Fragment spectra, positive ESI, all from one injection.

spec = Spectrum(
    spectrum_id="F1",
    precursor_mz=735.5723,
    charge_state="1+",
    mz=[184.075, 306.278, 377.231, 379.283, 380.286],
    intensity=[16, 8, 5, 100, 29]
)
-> Ion formula C42H80NaO8+; adduct and structure open. Confidence 0.95. Elutes at 8.1 min.
Fragment ions: 377.231 C20H34NaO5+; 379.283 C21H40NaO4+

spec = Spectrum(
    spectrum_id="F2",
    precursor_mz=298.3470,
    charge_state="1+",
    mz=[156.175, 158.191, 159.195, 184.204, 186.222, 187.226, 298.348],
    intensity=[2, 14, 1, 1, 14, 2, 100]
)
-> Ion formula C20H44N+; adduct and structure open. Confidence 1.00. Elutes at 6.9 min.
Fragment ions: 156.175 C10H22N+ loss of C10H22; 158.191 C10H24N+ loss of C10H20; 186.222 C12H28N+ loss of C8H16; 298.348 C20H44N+ (precursor)

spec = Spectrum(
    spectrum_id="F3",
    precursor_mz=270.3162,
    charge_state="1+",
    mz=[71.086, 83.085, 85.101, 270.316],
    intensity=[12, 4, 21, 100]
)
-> Ion formula C18H40N+; adduct and structure open. Confidence 1.00. Elutes at 7.4 min.
Fragment ions: 71.086 C5H11+ loss of C13H29N; 85.101 C6H13+ loss of C12H27N; 270.316 C18H40N+ (precursor)

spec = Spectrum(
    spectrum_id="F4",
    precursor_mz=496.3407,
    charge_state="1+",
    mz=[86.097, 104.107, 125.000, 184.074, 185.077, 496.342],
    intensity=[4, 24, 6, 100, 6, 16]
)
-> lysophosphatidylcholine; LPC 16:0; C24H50NO7P; [M+H]+. Branching and the place of the chain on the backbone are not determined. Elutes at 6.6 min.
Fragment ions: 86.097 C5H12N+; 104.107 C5H14NO+; 125.000 C2H6O4P+; 184.074 C5H15NO4P+; 496.342 C24H51NO7P+ (precursor)

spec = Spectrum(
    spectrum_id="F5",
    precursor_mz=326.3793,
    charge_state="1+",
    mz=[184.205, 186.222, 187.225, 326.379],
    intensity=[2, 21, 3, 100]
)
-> [M]+ of C22H48N: Didecyl-dimethylammonium, CCCCCCCCCC[N+](C)(C)CCCCCCCCCC, or an isomer much like it. Confidence 0.96. Elutes at 7.5 min.
Chance of each structure for C22H48N [M]+: Didecyl-dimethylammonium, CCCCCCCCCC[N+](C)(C)CCCCCCCCCC, p=96%; none of these, p=4%
Fragment ions: 186.222 C12H28N+ loss of C10H20; 326.379 C22H48N+ (precursor)

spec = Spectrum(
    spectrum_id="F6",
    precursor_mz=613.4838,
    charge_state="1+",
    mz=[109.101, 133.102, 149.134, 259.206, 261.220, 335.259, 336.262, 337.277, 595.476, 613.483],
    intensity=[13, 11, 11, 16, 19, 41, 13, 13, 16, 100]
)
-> Ion C39H65O5+, likely [M+H]+ of C39H64O5; structure open. Confidence 0.93. Elutes at 9.2 min.
Fragment ions: 109.101 C8H13+; 133.102 C10H13+; 149.134 C11H17+; 259.206 C18H27O+; 335.259 C21H35O3+; 595.476 C39H63O4+ loss of H2O; 613.483 C39H65O5+ (precursor)

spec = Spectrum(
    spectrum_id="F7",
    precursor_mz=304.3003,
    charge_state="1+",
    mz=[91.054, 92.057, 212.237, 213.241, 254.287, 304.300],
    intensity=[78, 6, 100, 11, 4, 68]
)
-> [M]+ of C21H38N: Benzododecinium, CCCCCCCCCCCC[N+](C)(C)Cc1ccccc1, or an isomer much like it. Likely class: Benzene and substituted derivatives. Confidence 0.96. Elutes at 6.5 min.
Chance of each structure for C21H38N [M]+: Benzododecinium, CCCCCCCCCCCC[N+](C)(C)Cc1ccccc1, p=96%; none of these, p=4%
Fragment ions: 91.054 C7H7+; 212.237 C14H30N+ loss of C7H8; 304.300 C21H38N+ (precursor)

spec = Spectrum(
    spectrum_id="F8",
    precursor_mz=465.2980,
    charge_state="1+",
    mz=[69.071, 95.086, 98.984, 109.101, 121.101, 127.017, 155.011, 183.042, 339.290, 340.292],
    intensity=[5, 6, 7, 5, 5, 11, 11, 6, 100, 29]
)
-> Ion C23H46O7P+, likely [M+H]+ of C23H45O7P; structure open. Confidence 0.98. Elutes at 7.7 min.
Chance of each structure for C23H45O7P [M+H]+: CCCCCCCCC=CCCCCCCCC(=O)OCC(O)COP(=O)(O)OCC, p=48%; CCCCCCCCC=CCCCCCCCC(=O)OCC(O)COP(=O)(OC)OC, p=19%; none of these, p=33%
Fragment ions: 69.071 C5H9+; 95.086 C7H11+; 98.984 H4O4P+; 109.101 C8H13+; 121.101 C9H13+; 127.017 C2H8O4P+; 155.011 C3H8O5P+; 183.042 C5H12O5P+; 339.290 C21H39O3+ loss of C2H7O4P

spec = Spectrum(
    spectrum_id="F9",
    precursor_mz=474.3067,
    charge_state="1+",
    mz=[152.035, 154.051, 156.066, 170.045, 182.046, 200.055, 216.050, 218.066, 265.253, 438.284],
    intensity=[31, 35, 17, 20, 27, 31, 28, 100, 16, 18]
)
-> Ion formula C24H44NO8+; adduct and structure open. Confidence 0.96. Elutes at 6.9 min.
Fragment ions: 152.035 C7H6NO3+; 154.051 C7H8NO3+; 156.066 C7H10NO3+; 170.045 C7H8NO4+; 182.046 C8H8NO4+; 200.055 C8H10NO5+; 216.050 C8H10NO6+; 218.066 C8H12NO6+; 265.253 C18H33O+; 438.284 C24H40NO6+ loss of 2 H2O

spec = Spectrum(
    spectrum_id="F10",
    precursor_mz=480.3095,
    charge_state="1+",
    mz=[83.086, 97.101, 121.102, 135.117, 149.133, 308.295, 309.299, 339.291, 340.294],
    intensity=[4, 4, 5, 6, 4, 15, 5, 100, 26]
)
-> Lipid: LPE 18:1 (C23H46NO7P, [M+H]+). Elutes at 6.6 min.
Fragment ions: 83.086 C6H11+; 97.101 C7H13+; 121.102 C9H13+; 135.117 C10H15+; 149.133 C11H17+; 308.295 C20H38NO+ loss of C3H9O6P; 339.291 C21H39O3+ loss of C2H8NO4P

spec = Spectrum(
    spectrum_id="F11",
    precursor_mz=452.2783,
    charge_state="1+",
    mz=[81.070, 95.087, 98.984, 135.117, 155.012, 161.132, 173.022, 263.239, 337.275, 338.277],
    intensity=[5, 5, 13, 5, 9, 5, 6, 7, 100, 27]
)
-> Ion formula C21H43NO7P+; adduct and structure open. Confidence 0.99. Elutes at 6.8 min.
Fragment ions: 81.070 C6H9+; 95.087 C7H11+; 98.984 H4O4P+; 135.117 C10H15+; 161.132 C12H17+; 173.022 C3H10O6P+

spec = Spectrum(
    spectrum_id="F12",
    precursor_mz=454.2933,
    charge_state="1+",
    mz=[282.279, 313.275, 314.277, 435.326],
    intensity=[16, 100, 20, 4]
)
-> [M+H]+ of LPE 16:0, C21H44NO7P (rule-based lipid annotation). Elutes at 6.6 min.
Fragment ions: 282.279 C18H36NO+ loss of C3H9O6P; 313.275 C19H37O3+ loss of C2H8NO4P

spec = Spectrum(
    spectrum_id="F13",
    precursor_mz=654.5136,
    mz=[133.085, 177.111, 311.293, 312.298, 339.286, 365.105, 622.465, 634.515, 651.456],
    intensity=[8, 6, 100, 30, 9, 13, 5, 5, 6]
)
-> Unknown. Elutes at 9.1 min.

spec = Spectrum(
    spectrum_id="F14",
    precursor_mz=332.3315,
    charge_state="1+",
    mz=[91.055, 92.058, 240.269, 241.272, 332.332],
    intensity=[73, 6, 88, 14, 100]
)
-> [M]+ of C23H42N: Benzyl-dimethyl-tetradecylammonium, CCCCCCCCCCCCCC[N+](C)(C)Cc1ccccc1, or an isomer much like it. Confidence 0.97. Elutes at 7.1 min.
Chance of each structure for C23H42N [M]+: Benzyl-dimethyl-tetradecylammonium, CCCCCCCCCCCCCC[N+](C)(C)Cc1ccccc1, p=97%; none of these, p=3%
Fragment ions: 91.055 C7H7+; 240.269 C16H34N+ loss of C7H8; 332.332 C23H42N+ (precursor)

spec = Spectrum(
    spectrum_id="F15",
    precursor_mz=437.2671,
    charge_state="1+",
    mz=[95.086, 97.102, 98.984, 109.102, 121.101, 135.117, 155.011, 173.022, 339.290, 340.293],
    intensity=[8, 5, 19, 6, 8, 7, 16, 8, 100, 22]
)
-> C21H41O7P, [M+H]+: LPA 18:1 or an isomer (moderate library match). Elutes at 7.2 min.
Fragment ions: 95.086 C7H11+; 97.102 C7H13+; 98.984 H4O4P+; 109.102 C8H13+; 121.101 C9H13+; 135.117 C10H15+; 155.011 C3H8O5P+; 173.022 C3H10O6P+; 339.290 C21H39O3+ loss of H3PO4

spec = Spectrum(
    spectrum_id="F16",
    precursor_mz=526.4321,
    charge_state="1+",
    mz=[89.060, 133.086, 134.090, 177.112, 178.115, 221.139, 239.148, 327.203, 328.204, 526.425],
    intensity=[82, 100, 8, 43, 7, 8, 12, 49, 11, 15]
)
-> Ion C27H60NO8+, likely [M+NH4]+ of C27H56O8; structure open. Confidence 0.97. Elutes at 7.7 min.
Chance of each structure for C27H56O8 [M+NH4]+: CCCCCCCCCCCCCOCCOCCOCCOCCOCCOCCOCCO, p=19%; CCCCCCCCCCCC(C)OCCOCCOCCOCCOCCOCCOCCO (in silico), p=10%; none of these, p=71%
Fragment ions: 327.203 C14H31O8+ loss of C13H29N

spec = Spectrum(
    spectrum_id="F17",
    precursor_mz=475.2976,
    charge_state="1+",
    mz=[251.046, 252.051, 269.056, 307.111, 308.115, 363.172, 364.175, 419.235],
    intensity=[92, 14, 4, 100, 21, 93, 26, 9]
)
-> Ion C28H44O4P+, likely [M+H]+ of C28H43O4P; structure open. Confidence 0.90. Elutes at 8.2 min.
Chance of each structure for C28H43O4P [M+H]+: bis(2,4-ditert-butylphenyl) hydrogen phosphate, CC(C)(C)c1ccc(OP(=O)(O)Oc2ccc(C(C)(C)C)cc2C(C)(C)C)c(C(C)(C)C)c1, p=30%; bis(2,6-ditert-butylphenyl) hydrogen phosphate, CC(C)(C)c1cccc(C(C)(C)C)c1OP(=O)(O)Oc1c(C(C)(C)C)cccc1C(C)(C)C, p=7%; CC(C)(C)CC(C)(C)c1ccc(OP(=O)(O)Oc2ccc(C(C)(C)CC(C)(C)C)cc2)cc1, p=4%; bis(3,5-ditert-butylphenyl) hydrogen phosphate, CC(C)(C)c1cc(OP(=O)(O)Oc2cc(C(C)(C)C)cc(C(C)(C)C)c2)cc(C(C)(C)C)c1, p=3%; none of these, p=56%
Fragment ions: 251.046 C12H12O4P+; 307.111 C16H20O4P+ loss of C12H24; 363.172 C20H28O4P+ loss of C8H16; 419.235 C24H36O4P+ loss of C4H8

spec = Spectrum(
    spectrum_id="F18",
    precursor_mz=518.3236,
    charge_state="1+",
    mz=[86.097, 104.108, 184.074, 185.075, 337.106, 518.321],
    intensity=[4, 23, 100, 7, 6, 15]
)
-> Level 3: LPC 18:3 | C26H48NO7P | [M+H]+. Elutes at 6.1 min.
Fragment ions: 86.097 C5H12N+; 104.108 C5H14NO+; 184.074 C5H15NO4P+; 518.321 C26H49NO7P+ (precursor)

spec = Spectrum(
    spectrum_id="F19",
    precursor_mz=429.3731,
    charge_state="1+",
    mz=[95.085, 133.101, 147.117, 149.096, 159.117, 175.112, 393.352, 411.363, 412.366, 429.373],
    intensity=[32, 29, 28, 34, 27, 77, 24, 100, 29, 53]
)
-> Ion C29H49O2+, likely [M+H]+ of C29H48O2; structure open. Confidence 0.84. Elutes at 9.5 min.
Chance of each structure for C29H48O2 [M+H]+: CCC(CCC(C)C1CCC2C3C(=O)C=C4CC(O)CCC4(C)C3CCC12C)C(C)C, p=41%; 6alpha-hydroxystigmast-4-en-3-one, CCC(CCC(C)C1CCC2C3CC(O)C4=CC(=O)CCC4(C)C3CCC12C)C(C)C, p=27%; none of these, p=32%
Fragment ions: 95.085 C7H11+; 133.101 C10H13+; 147.117 C11H15+; 149.096 C10H13O+; 159.117 C12H15+; 175.112 C12H15O+; 393.352 C29H45+ loss of 2 H2O; 411.363 C29H47O+ loss of H2O; 429.373 C29H49O2+ (precursor)

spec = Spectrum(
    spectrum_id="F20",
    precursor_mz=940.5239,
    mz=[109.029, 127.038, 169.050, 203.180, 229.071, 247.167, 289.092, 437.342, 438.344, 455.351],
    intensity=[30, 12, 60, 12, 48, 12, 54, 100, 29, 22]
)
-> Unassigned. Elutes at 6.3 min.

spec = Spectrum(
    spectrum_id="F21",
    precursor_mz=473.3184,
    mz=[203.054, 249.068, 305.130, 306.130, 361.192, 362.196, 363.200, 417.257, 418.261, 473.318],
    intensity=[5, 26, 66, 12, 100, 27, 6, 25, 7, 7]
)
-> No confident match or formula. Elutes at 9.4 min.

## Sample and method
Source given for the study: food metagenome
Mass spectrometer: maXis
Study design: Untargeted LC-MS/MS metabolomics of simple and complex foods extracted in ethanol, part of a global food survey (plate 1). Samples were run at different dilutions alongside solvent blanks and standard mixes.
Preparation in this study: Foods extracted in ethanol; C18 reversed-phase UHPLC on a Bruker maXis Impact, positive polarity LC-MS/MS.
This injection: material: food; extract: ethanol; dose: 1x dilution; method: C18 RP-UHPLC, positive mode, maXis Impact
Data set: FOOD Project - Plate 1
Tags: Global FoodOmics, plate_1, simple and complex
